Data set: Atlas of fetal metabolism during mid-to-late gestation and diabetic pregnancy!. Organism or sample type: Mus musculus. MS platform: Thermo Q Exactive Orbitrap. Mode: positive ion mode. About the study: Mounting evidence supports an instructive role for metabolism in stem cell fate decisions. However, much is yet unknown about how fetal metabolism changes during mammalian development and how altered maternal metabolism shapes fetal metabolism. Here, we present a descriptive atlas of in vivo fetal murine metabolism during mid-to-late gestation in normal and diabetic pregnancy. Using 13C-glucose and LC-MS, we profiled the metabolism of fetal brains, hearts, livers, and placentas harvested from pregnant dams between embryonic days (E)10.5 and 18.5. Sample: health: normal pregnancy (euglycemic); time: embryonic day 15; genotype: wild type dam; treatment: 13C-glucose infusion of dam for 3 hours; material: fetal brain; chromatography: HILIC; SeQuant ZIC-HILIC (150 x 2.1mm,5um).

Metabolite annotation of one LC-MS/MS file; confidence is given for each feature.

Scan(SpectrumId=1, ParentMz=590.3575, Z="1+", Energy=35, RtSec=82, mz_array=np.array([86.0602,104.0706,319.1078,375.1706]), intensity_array=np.array([20,100,6,16]), ion=["C4H8NO+","C4H10NO2+","C17H20O4P+","C21H28O4P+"])
Result: Level 4: C33H53NO6P+.

Scan(SpectrumId=2, ParentMz=559.5171, Z="1+", Energy=35, RtSec=91, mz_array=np.array([67.0547,69.0703,81.0701,83.0858,93.0700,95.0856,97.1012,100.0756,107.0854,109.1011,111.1167,114.0911,121.1009,123.1164,133.1007,135.1163,147.1163,149.1320,161.1317,163.1474,245.2255,247.2411]), intensity_array=np.array([29,63,84,80,26,100,81,29,26,74,33,34,47,39,28,47,26,39,26,30,28,30]), ion=["C5H7+","C5H9+","C6H9+","C6H11+","C7H9+","C7H11+","C7H13+","C5H10NO+","C8H11+","C8H13+","C8H15+","C6H12NO+","C9H13+","C9H15+","C10H13+","C10H15+","C11H15+","C11H17+","C12H17+","C12H19+","C18H29+","C18H31+"])
Result: Ion formula C36H67N2O2+; adduct and structure open. (p = 0.95)

Scan(SpectrumId=3, ParentMz=86.0966, Z="1+", Energy=35, RtSec=270, mz_array=np.array([67.9535,69.0703,86.0967]), intensity_array=np.array([2,23,100]), ion=["","C5H9+ (loss of NH3)","C5H12N+ precursor"])
Result: Ion formula C5H12N+; adduct and structure open. (p = 1.00)

Scan(SpectrumId=4, ParentMz=369.2476, Z="1+", Energy=35, RtSec=695, mz_array=np.array([58.0655,84.0810,116.1068,128.1066,144.1014,213.1231,226.1548,230.1193,241.1535,258.1787,283.9160,324.1904,352.2242,369.2480]), intensity_array=np.array([5,20,4,3,3,2,3,2,32,3,2,3,2,100]), ion=["C3H8N+","C5H10N+","C6H14NO+","C7H14NO+","C7H14NO2+","C10H17N2O3+ (loss of C8H16N2O)","C11H20N3O2+ (loss of C7H13NO2)","","C12H21N2O3+ (loss of C6H12N2O)","","","C16H26N3O4+ (loss of C2H7N)","C18H30N3O4+ (loss of NH3)","C18H33N4O4+ precursor"])
Result: Ion formula probably C18H33N4O4+. (p = 0.81)
